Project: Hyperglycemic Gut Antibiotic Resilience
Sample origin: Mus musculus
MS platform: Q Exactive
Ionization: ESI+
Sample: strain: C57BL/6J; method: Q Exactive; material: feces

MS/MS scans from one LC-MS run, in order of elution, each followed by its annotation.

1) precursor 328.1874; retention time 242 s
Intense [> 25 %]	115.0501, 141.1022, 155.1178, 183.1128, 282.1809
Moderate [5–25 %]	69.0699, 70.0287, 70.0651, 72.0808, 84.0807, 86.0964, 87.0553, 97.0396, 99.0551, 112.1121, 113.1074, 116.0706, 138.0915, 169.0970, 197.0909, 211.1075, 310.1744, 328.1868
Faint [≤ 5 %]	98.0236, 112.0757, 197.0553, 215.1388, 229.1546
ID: Best ion formula, uncertain: C15H26N3O5+. Estimated probability 0.77.
Annotated peaks: m/z 69.0699 C5H9+; m/z 70.0287 C3H4NO+; m/z 70.0651 C4H8N+; m/z 72.0808 C4H10N+; m/z 84.0807 C5H10N+; m/z 86.0964 C5H12N+; m/z 87.0553 C3H7N2O+; m/z 97.0396 C4H5N2O+; m/z 98.0236 C4H4NO2+; m/z 99.0551 C4H7N2O+; m/z 112.0757 C6H10NO+; m/z 112.1121 C7H14N+; m/z 113.1074 C6H13N2+; m/z 115.0501 C4H7N2O2+; m/z 116.0706 C5H10NO2+; m/z 138.0915 C8H12NO+; m/z 141.1022 C7H13N2O+; m/z 155.1178 C8H15N2O+; m/z 169.0970 C8H13N2O2+; m/z 183.1128 C9H15N2O2+; m/z 197.0553 C8H9N2O4+; m/z 211.1075 C10H15N2O3+; m/z 282.1809 C14H24N3O3+; m/z 328.1868 C15H26N3O5+ precursor

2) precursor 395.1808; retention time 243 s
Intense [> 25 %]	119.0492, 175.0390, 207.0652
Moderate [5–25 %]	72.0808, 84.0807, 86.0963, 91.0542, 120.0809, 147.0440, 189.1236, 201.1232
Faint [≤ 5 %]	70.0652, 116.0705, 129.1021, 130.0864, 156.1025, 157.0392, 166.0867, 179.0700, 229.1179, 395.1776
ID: C19H27N2O7+; most likely C19H26N2O7 as [M+H]+. No structure assigned. Likely class: Cinnamic acids and derivatives. Estimated probability 0.98.
Annotated peaks: m/z 72.0808 C4H10N+; m/z 84.0807 C5H10N+; m/z 86.0963 C5H12N+; m/z 91.0542 C7H7+; m/z 119.0492 C8H7O+; m/z 120.0809 C8H10N+; m/z 147.0440 C9H7O2+; m/z 157.0392 C9H5N2O+; m/z 175.0390 C10H7O3+; m/z 189.1236 C8H17N2O3+; m/z 201.1232 C9H17N2O3+; m/z 207.0652 C11H11O4+; m/z 229.1179 C10H17N2O4+; m/z 395.1776 C19H27N2O7+ precursor
Structure candidates for C19H26N2O7 [M+H]+, most likely first: COc1cc(C=CC(=O)NCCCCC(NC(C)=O)C(=O)O)cc(OC)c1O (in silico) 0.20; something else 0.80

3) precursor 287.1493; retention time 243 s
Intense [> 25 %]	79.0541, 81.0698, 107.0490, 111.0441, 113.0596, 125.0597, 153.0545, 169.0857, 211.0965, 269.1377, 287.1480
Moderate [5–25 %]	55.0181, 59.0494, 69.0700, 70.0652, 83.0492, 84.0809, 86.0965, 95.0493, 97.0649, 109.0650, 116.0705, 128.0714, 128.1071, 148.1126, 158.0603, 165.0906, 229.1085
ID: Formula only (level 4): C14H22O6, [M+H]+.
Annotated peaks: m/z 55.0181 C3H3O+; m/z 59.0494 C3H7O+; m/z 69.0700 C5H9+; m/z 79.0541 C6H7+; m/z 81.0698 C6H9+; m/z 83.0492 C5H7O+; m/z 95.0493 C6H7O+; m/z 97.0649 C6H9O+; m/z 107.0490 C7H7O+; m/z 109.0650 C7H9O+; m/z 111.0441 C6H7O2+; m/z 113.0596 C6H9O2+; m/z 125.0597 C7H9O2+; m/z 153.0545 C8H9O3+; m/z 165.0906 C10H13O2+; m/z 169.0857 C9H13O3+; m/z 211.0965 C11H15O4+; m/z 269.1377 C14H21O5+; m/z 287.1480 C14H23O6+ precursor

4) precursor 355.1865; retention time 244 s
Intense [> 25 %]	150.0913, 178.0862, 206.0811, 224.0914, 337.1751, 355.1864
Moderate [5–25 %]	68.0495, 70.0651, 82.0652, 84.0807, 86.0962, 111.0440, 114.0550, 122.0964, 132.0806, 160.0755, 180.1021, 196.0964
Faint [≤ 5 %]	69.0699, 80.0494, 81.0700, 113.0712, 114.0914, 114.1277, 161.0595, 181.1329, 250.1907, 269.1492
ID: C17H27N2O6+; most likely C17H26N2O6 as [M+H]+. No structure assigned. Estimated probability 0.88.
Annotated peaks: m/z 68.0495 C4H6N+; m/z 70.0651 C4H8N+; m/z 82.0652 C5H8N+; m/z 84.0807 C5H10N+; m/z 86.0962 C5H12N+; m/z 111.0440 C6H7O2+; m/z 114.0550 C5H8NO2+; m/z 114.0914 C6H12NO+; m/z 122.0964 C8H12N+; m/z 132.0806 C9H10N+; m/z 150.0913 C9H12NO+; m/z 160.0755 C10H10NO+; m/z 161.0595 C10H9O2+; m/z 178.0862 C10H12NO2+; m/z 180.1021 C10H14NO2+; m/z 196.0964 C10H14NO3+; m/z 206.0811 C11H12NO3+; m/z 224.0914 C11H14NO4+; m/z 269.1492 C13H21N2O4+; m/z 337.1751 C17H25N2O5+; m/z 355.1864 C17H27N2O6+ precursor

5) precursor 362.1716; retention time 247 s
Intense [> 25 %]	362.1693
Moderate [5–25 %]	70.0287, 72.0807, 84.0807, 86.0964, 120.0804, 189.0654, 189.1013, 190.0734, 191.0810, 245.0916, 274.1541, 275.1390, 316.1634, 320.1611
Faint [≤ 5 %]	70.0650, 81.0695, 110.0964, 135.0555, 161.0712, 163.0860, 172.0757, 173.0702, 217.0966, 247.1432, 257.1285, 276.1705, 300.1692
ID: Best ion formula, uncertain: C18H24N3O5+. Estimated probability 0.59.
Annotated peaks: m/z 70.0287 C3H4NO+; m/z 70.0650 C4H8N+; m/z 72.0807 C4H10N+; m/z 81.0695 C6H9+; m/z 84.0807 C5H10N+; m/z 86.0964 C5H12N+; m/z 110.0964 C7H12N+; m/z 120.0804 C8H10N+; m/z 135.0555 C7H7N2O+; m/z 161.0712 C9H9N2O+; m/z 163.0860 C9H11N2O+; m/z 172.0757 C11H10NO+; m/z 173.0702 C10H9N2O+; m/z 189.0654 C10H9N2O2+; m/z 189.1013 C11H13N2O+; m/z 190.0734 C10H10N2O2+•; m/z 191.0810 C10H11N2O2+; m/z 217.0966 C12H13N2O2+; m/z 245.0916 C13H13N2O3+; m/z 247.1432 C14H19N2O2+; m/z 257.1285 C15H17N2O2+; m/z 274.1541 C15H20N3O2+; m/z 275.1390 C15H19N2O3+; m/z 276.1705 C15H22N3O2+; m/z 300.1692 C17H22N3O2+; m/z 320.1611 C16H22N3O4+; m/z 362.1693 C18H24N3O5+ precursor

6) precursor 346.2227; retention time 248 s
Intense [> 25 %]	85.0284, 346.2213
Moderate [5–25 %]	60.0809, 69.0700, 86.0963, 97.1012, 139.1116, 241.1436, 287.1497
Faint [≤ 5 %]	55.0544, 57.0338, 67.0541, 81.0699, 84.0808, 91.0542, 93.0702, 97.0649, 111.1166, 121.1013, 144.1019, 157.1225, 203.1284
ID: Lipid: CAR 10:1;O2 (C17H31NO6, [M+H]+).
Annotated peaks: m/z 60.0809 C3H10N+; m/z 69.0700 C5H9+; m/z 81.0699 C6H9+; m/z 84.0808 C5H10N+; m/z 85.0284 C4H5O2+; m/z 86.0963 C5H12N+; m/z 97.1012 C7H13+; m/z 121.1013 C9H13+; m/z 139.1116 C9H15O+; m/z 157.1225 C9H17O2+; m/z 241.1436 C13H21O4+; m/z 287.1497 C14H23O6+; m/z 346.2213 C17H32NO6+ precursor

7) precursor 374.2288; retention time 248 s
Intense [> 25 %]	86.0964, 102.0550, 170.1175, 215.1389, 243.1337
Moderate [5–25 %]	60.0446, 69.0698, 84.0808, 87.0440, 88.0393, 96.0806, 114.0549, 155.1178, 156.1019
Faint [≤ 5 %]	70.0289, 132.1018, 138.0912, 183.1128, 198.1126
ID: C17H32N3O6+; most likely C17H31N3O6 as [M+H]+. No structure assigned. Likely class: Polypeptides. Estimated probability 0.98.
Annotated peaks: m/z 60.0446 C2H6NO+; m/z 69.0698 C5H9+; m/z 84.0808 C5H10N+; m/z 86.0964 C5H12N+; m/z 87.0440 C4H7O2+; m/z 88.0393 C3H6NO2+; m/z 96.0806 C6H10N+; m/z 102.0550 C4H8NO2+; m/z 114.0549 C5H8NO2+; m/z 155.1178 C8H15N2O+; m/z 156.1019 C8H14NO2+; m/z 170.1175 C9H16NO2+; m/z 215.1389 C10H19N2O3+; m/z 243.1337 C11H19N2O4+

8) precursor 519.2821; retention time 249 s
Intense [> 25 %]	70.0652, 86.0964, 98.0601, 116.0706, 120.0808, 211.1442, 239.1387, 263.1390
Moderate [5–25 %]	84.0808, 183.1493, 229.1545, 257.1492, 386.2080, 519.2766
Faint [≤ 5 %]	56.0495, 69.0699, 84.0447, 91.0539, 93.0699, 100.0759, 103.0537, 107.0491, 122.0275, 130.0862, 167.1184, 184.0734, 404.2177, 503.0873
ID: C26H39N4O7+; most likely C26H38N4O7 as [M+H]+. No structure assigned. Likely class: Carboxylic acids and derivatives. Estimated probability 0.97.
Annotated peaks: m/z 70.0652 C4H8N+; m/z 84.0808 C5H10N+; m/z 86.0964 C5H12N+; m/z 98.0601 C5H8NO+; m/z 100.0759 C5H10NO+; m/z 116.0706 C5H10NO2+; m/z 120.0808 C8H10N+; m/z 130.0862 C6H12NO2+; m/z 183.1493 C10H19N2O+; m/z 211.1442 C11H19N2O2+; m/z 229.1545 C11H21N2O3+; m/z 239.1387 C12H19N2O3+; m/z 257.1492 C12H21N2O4+; m/z 263.1390 C14H19N2O3+; m/z 386.2080 C21H28N3O4+; m/z 519.2766 C26H39N4O7+ precursor

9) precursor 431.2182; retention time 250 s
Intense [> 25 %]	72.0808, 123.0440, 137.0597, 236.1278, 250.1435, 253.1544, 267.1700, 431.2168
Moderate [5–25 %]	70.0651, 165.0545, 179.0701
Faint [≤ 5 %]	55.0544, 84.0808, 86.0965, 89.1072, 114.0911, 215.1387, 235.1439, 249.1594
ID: C23H31N2O6+; most likely C23H30N2O6 as [M+H]+. No structure assigned. Likely class: Phenols. Estimated probability 1.00.
Annotated peaks: m/z 70.0651 C4H8N+; m/z 72.0808 C4H10N+; m/z 86.0965 C5H12N+; m/z 123.0440 C7H7O2+; m/z 137.0597 C8H9O2+; m/z 165.0545 C9H9O3+; m/z 179.0701 C10H11O3+; m/z 236.1278 C13H18NO3+; m/z 250.1435 C14H20NO3+; m/z 253.1544 C13H21N2O3+; m/z 267.1700 C14H23N2O3+; m/z 431.2168 C23H31N2O6+ precursor
Structure candidates for C23H30N2O6 [M+H]+, most likely first: COc1cc(CCC(=O)NCCCCNC(=O)CCc2ccc(O)c(O)c2)ccc1O (in silico) 0.20; COc1ccc(CCC(=O)NCCCCNC(=O)CCc2ccc(O)c(O)c2)cc1O (in silico) 0.03; something else 0.77

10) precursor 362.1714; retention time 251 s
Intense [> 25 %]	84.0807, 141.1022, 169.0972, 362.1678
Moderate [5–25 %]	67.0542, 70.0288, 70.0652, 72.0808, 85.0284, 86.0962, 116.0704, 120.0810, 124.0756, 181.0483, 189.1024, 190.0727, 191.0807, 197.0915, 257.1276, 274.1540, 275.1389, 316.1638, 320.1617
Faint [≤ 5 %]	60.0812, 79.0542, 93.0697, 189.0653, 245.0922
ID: Unknown.

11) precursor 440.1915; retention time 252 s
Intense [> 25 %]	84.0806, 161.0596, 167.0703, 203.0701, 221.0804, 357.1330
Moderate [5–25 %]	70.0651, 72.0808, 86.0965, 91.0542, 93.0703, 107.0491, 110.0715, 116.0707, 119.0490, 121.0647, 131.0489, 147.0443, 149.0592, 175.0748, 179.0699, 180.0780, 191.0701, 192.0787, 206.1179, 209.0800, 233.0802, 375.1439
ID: Ion formula C21H30NO9+; adduct and structure open. Estimated probability 0.99.
Annotated peaks: m/z 91.0542 C7H7+; m/z 93.0703 C7H9+; m/z 107.0491 C7H7O+; m/z 119.0490 C8H7O+; m/z 121.0647 C8H9O+; m/z 131.0489 C9H7O+; m/z 147.0443 C9H7O2+; m/z 149.0592 C9H9O2+; m/z 161.0596 C10H9O2+; m/z 167.0703 C9H11O3+; m/z 175.0748 C11H11O2+; m/z 179.0699 C10H11O3+; m/z 191.0701 C11H11O3+; m/z 203.0701 C12H11O3+; m/z 206.1179 C12H16NO2+; m/z 209.0800 C11H13O4+; m/z 221.0804 C12H13O4+; m/z 233.0802 C13H13O4+; m/z 357.1330 C20H21O6+; m/z 375.1439 C20H23O7+

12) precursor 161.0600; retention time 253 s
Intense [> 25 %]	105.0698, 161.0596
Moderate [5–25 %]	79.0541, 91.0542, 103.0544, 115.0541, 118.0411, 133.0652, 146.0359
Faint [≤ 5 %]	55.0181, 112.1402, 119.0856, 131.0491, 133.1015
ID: Ion formula C10H9O2+; adduct and structure open. Likely class: Cinnamic acids and derivatives. Possibly formed in the source. Estimated probability 1.00. May be an in-source fragment of 11.
Annotated peaks: m/z 55.0181 C3H3O+; m/z 79.0541 C6H7+; m/z 91.0542 C7H7+; m/z 103.0544 C8H7+; m/z 105.0698 C8H9+; m/z 115.0541 C9H7+; m/z 118.0411 C8H6O+•; m/z 131.0491 C9H7O+; m/z 133.0652 C9H9O+; m/z 146.0359 C9H6O2+•; m/z 161.0596 C10H9O2+ precursor

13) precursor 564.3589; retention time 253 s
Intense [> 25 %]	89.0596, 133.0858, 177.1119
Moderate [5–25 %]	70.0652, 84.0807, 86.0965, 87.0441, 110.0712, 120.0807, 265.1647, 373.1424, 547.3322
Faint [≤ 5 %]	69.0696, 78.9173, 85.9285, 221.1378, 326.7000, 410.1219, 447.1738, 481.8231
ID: Ion formula C24H54NO13+; adduct and structure open. Likely class: Organooxygen compounds. Estimated probability 1.00.
Annotated peaks: m/z 69.0696 C5H9+; m/z 87.0441 C4H7O2+; m/z 89.0596 C4H9O2+; m/z 133.0858 C6H13O3+; m/z 177.1119 C8H17O4+; m/z 221.1378 C10H21O5+; m/z 265.1647 C12H25O6+; m/z 547.3322 C24H51O13+

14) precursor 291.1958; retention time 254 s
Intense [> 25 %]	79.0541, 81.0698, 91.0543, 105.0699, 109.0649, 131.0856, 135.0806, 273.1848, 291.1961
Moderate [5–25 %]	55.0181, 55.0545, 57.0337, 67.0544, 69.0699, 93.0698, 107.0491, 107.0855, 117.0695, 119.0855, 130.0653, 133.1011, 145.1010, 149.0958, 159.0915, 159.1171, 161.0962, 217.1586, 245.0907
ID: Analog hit: FA 18:3;O2 | [M+H-H2O]+ | delta -2.0157 | -H2. Ion formula C18H27O3+. Treat the relationship as a lead only.
Annotated peaks: m/z 55.0181 C3H3O+; m/z 55.0545 C4H7+; m/z 57.0337 C3H5O+; m/z 67.0544 C5H7+; m/z 69.0699 C5H9+; m/z 79.0541 C6H7+; m/z 81.0698 C6H9+; m/z 91.0543 C7H7+; m/z 93.0698 C7H9+; m/z 105.0699 C8H9+; m/z 107.0491 C7H7O+; m/z 107.0855 C8H11+; m/z 109.0649 C7H9O+; m/z 117.0695 C9H9+; m/z 119.0855 C9H11+; m/z 131.0856 C10H11+; m/z 133.1011 C10H13+; m/z 135.0806 C9H11O+; m/z 145.1010 C11H13+; m/z 149.0958 C10H13O+; m/z 159.1171 C12H15+; m/z 161.0962 C11H13O+; m/z 273.1848 C18H25O2+; m/z 291.1961 C18H27O3+ precursor

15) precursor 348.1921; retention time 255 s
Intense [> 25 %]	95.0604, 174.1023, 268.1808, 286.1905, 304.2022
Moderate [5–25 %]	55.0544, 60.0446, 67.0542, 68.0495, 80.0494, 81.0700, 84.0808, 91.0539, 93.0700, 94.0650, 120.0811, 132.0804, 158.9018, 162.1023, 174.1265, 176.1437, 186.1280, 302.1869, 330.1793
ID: Best ion formula, uncertain: C18H26N3O4+. Estimated probability 0.78.
Annotated peaks: m/z 55.0544 C4H7+; m/z 60.0446 C2H6NO+; m/z 67.0542 C5H7+; m/z 68.0495 C4H6N+; m/z 80.0494 C5H6N+; m/z 81.0700 C6H9+; m/z 84.0808 C5H10N+; m/z 91.0539 C7H7+; m/z 93.0700 C7H9+; m/z 94.0650 C6H8N+; m/z 95.0604 C5H7N2+; m/z 120.0811 C8H10N+; m/z 132.0804 C9H10N+; m/z 162.1023 C9H12N3+; m/z 174.1023 C10H12N3+; m/z 176.1437 C12H18N+; m/z 186.1280 C13H16N+; m/z 268.1808 C17H22N3+; m/z 286.1905 C17H24N3O+; m/z 302.1869 C17H24N3O2+; m/z 304.2022 C17H26N3O2+

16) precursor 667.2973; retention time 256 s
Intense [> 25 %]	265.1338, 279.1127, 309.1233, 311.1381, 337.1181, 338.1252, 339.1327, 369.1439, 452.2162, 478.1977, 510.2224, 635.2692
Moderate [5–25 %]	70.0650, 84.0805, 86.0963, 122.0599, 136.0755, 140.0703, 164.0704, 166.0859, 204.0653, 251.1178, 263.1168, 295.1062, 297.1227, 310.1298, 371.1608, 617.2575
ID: C34H43N4O10+; most likely C34H42N4O10 as [M+H]+. No structure assigned. Estimated probability 0.95.
Annotated peaks: m/z 70.0650 C4H8N+; m/z 84.0805 C5H10N+; m/z 86.0963 C5H12N+; m/z 122.0599 C7H8NO+; m/z 136.0755 C8H10NO+; m/z 140.0703 C7H10NO2+; m/z 164.0704 C9H10NO2+; m/z 166.0859 C9H12NO2+; m/z 204.0653 C11H10NO3+; m/z 251.1178 C16H15N2O+; m/z 263.1168 C17H15N2O+; m/z 265.1338 C17H17N2O+; m/z 279.1127 C17H15N2O2+; m/z 295.1062 C17H15N2O3+; m/z 297.1227 C17H17N2O3+; m/z 309.1233 C18H17N2O3+; m/z 310.1298 C15H20NO6+; m/z 311.1381 C18H19N2O3+; m/z 337.1181 C19H17N2O4+; m/z 338.1252 C19H18N2O4+•; m/z 339.1327 C19H19N2O4+; m/z 369.1439 C20H21N2O5+; m/z 371.1608 C20H23N2O5+; m/z 452.2162 C25H30N3O5+; m/z 478.1977 C26H28N3O6+; m/z 510.2224 C27H32N3O7+; m/z 617.2575 C33H37N4O8+; m/z 635.2692 C33H39N4O9+
Structure candidates for C34H42N4O10 [M+H]+, most likely first: COC(=O)C1C(=O)C2=C(C)C(CC3NC(=O)C(C)=C3CCO)=NC2C1c1[nH]c(CC2NC(=O)C(C(O)CO)=C2C)c(C)c1CCC(=O)O 0.15; something else 0.85

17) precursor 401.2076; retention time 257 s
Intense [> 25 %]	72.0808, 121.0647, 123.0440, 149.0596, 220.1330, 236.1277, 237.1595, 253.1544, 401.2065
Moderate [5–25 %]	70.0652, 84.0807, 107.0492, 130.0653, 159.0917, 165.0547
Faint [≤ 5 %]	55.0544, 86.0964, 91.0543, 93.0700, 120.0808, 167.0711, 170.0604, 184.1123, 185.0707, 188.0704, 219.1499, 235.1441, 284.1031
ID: C22H29N2O5+; most likely C22H28N2O5 as [M+H]+. No structure assigned. Likely class: Phenols. Estimated probability 0.97.
Annotated peaks: m/z 70.0652 C4H8N+; m/z 72.0808 C4H10N+; m/z 84.0807 C5H10N+; m/z 86.0964 C5H12N+; m/z 107.0492 C7H7O+; m/z 121.0647 C8H9O+; m/z 123.0440 C7H7O2+; m/z 130.0653 C9H8N+; m/z 149.0596 C9H9O2+; m/z 159.0917 C10H11N2+; m/z 165.0547 C9H9O3+; m/z 184.1123 C13H14N+; m/z 220.1330 C13H18NO2+; m/z 236.1277 C13H18NO3+; m/z 237.1595 C13H21N2O2+; m/z 253.1544 C13H21N2O3+; m/z 401.2065 C22H29N2O5+ precursor
Structure candidates for C22H28N2O5 [M+H]+, most likely first: O=C(CCc1ccc(O)cc1)NCCCCNC(=O)CCc1ccc(O)c(O)c1 (in silico) 0.21; something else 0.79

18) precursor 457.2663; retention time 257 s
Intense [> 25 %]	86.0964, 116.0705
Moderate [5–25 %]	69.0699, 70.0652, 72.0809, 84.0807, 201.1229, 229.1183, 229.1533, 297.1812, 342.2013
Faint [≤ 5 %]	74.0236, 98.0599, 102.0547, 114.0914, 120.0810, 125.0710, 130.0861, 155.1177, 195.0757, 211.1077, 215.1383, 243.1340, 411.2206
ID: C21H37N4O7+; most likely C21H36N4O7 as [M+H]+. No structure assigned. Estimated probability 0.97.
Annotated peaks: m/z 69.0699 C5H9+; m/z 70.0652 C4H8N+; m/z 72.0809 C4H10N+; m/z 84.0807 C5H10N+; m/z 86.0964 C5H12N+; m/z 116.0705 C5H10NO2+; m/z 201.1229 C9H17N2O3+; m/z 229.1183 C10H17N2O4+; m/z 297.1812 C15H25N2O4+; m/z 342.2013 C16H28N3O5+

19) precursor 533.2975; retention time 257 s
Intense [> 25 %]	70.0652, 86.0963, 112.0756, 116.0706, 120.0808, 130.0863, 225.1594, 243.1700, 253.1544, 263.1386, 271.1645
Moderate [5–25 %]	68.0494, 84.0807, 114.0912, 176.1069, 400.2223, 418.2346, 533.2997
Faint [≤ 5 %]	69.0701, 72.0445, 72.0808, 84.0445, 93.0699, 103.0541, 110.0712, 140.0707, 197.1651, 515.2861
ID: C27H41N4O7+; most likely C27H40N4O7 as [M+H]+. No structure assigned. Estimated probability 0.96.
Annotated peaks: m/z 68.0494 C4H6N+; m/z 70.0652 C4H8N+; m/z 84.0807 C5H10N+; m/z 86.0963 C5H12N+; m/z 110.0712 C5H8N3+; m/z 112.0756 C6H10NO+; m/z 114.0912 C6H12NO+; m/z 116.0706 C5H10NO2+; m/z 120.0808 C8H10N+; m/z 130.0863 C6H12NO2+; m/z 176.1069 C11H14NO+; m/z 225.1594 C12H21N2O2+; m/z 243.1700 C12H23N2O3+; m/z 253.1544 C13H21N2O3+; m/z 263.1386 C14H19N2O3+; m/z 271.1645 C13H23N2O4+; m/z 400.2223 C22H30N3O4+; m/z 418.2346 C22H32N3O5+; m/z 533.2997 C27H41N4O7+ precursor

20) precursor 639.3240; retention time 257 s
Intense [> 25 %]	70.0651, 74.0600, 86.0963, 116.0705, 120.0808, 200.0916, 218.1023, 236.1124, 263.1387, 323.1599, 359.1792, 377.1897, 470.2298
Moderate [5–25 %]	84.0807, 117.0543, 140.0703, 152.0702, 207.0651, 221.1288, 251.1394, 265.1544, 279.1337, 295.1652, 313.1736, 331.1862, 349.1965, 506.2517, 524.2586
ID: C30H47N4O11+; most likely C30H46N4O11 as [M+H]+. No structure assigned. Likely class: Carboxylic acids and derivatives. Estimated probability 0.93.
Annotated peaks: m/z 70.0651 C4H8N+; m/z 74.0600 C3H8NO+; m/z 84.0807 C5H10N+; m/z 86.0963 C5H12N+; m/z 116.0705 C5H10NO2+; m/z 117.0543 C5H9O3+; m/z 120.0808 C8H10N+; m/z 140.0703 C7H10NO2+; m/z 152.0702 C8H10NO2+; m/z 200.0916 C9H14NO4+; m/z 207.0651 C11H11O4+; m/z 218.1023 C9H16NO5+; m/z 221.1288 C12H17N2O2+; m/z 236.1124 C9H18NO6+; m/z 251.1394 C13H19N2O3+; m/z 263.1387 C14H19N2O3+; m/z 265.1544 C14H21N2O3+; m/z 279.1337 C14H19N2O4+; m/z 295.1652 C15H23N2O4+; m/z 323.1599 C16H23N2O5+; m/z 331.1862 C15H27N2O6+; m/z 377.1897 C11H29N4O10+; m/z 470.2298 C27H34O7+•; m/z 524.2586 C25H38N3O9+
Structure candidates for C30H46N4O11 [M+H]+, most likely first: CCC(C)C(NC(=O)C(NCC(=O)C(O)C(O)C(O)CO)C(C)O)C(=O)NC(Cc1ccccc1)C(=O)N1CCCC1C(=O)O (in silico) 0.22; something else 0.78

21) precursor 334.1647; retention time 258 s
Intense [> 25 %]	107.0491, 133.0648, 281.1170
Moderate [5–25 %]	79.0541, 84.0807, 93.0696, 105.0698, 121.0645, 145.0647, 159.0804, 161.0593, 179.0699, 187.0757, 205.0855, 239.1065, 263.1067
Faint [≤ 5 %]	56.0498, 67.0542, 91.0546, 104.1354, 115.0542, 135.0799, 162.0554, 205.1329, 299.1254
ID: C18H24NO5+; most likely C18H20O5 as [M+NH4]+. No structure assigned. Estimated probability 0.99.
Annotated peaks: m/z 79.0541 C6H7+; m/z 93.0696 C7H9+; m/z 105.0698 C8H9+; m/z 107.0491 C7H7O+; m/z 121.0645 C8H9O+; m/z 133.0648 C9H9O+; m/z 145.0647 C10H9O+; m/z 159.0804 C11H11O+; m/z 161.0593 C10H9O2+; m/z 179.0699 C10H11O3+; m/z 187.0757 C12H11O2+; m/z 205.0855 C12H13O3+; m/z 239.1065 C16H15O2+; m/z 263.1067 C18H15O2+; m/z 281.1170 C18H17O3+

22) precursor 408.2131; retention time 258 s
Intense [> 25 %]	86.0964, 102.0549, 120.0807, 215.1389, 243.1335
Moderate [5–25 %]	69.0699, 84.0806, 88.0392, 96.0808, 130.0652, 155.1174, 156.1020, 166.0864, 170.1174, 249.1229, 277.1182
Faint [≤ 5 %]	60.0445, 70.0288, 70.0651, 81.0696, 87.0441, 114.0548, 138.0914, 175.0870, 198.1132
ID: C20H30N3O6+; most likely C20H29N3O6 as [M+H]+. No structure assigned. Estimated probability 1.00.
Annotated peaks: m/z 60.0445 C2H6NO+; m/z 69.0699 C5H9+; m/z 70.0288 C3H4NO+; m/z 84.0806 C5H10N+; m/z 86.0964 C5H12N+; m/z 88.0392 C3H6NO2+; m/z 96.0808 C6H10N+; m/z 102.0549 C4H8NO2+; m/z 120.0807 C8H10N+; m/z 130.0652 C9H8N+; m/z 155.1174 C8H15N2O+; m/z 156.1020 C8H14NO2+; m/z 166.0864 C9H12NO2+; m/z 170.1174 C9H16NO2+; m/z 215.1389 C10H19N2O3+; m/z 243.1335 C11H19N2O4+; m/z 249.1229 C13H17N2O3+; m/z 277.1182 C14H17N2O4+
